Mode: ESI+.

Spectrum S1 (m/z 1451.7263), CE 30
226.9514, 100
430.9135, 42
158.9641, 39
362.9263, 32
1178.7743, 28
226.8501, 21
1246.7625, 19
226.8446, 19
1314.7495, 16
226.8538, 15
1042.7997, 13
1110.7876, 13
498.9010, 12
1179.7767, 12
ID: No confident match or formula.

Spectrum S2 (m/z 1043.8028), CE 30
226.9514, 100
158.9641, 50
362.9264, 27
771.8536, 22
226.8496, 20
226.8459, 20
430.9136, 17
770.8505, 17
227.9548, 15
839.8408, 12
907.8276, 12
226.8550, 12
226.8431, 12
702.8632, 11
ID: No confident match or formula.

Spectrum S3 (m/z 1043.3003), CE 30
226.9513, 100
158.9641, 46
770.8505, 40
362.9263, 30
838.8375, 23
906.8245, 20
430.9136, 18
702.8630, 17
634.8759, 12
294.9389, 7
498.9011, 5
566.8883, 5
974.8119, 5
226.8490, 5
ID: Unassigned.
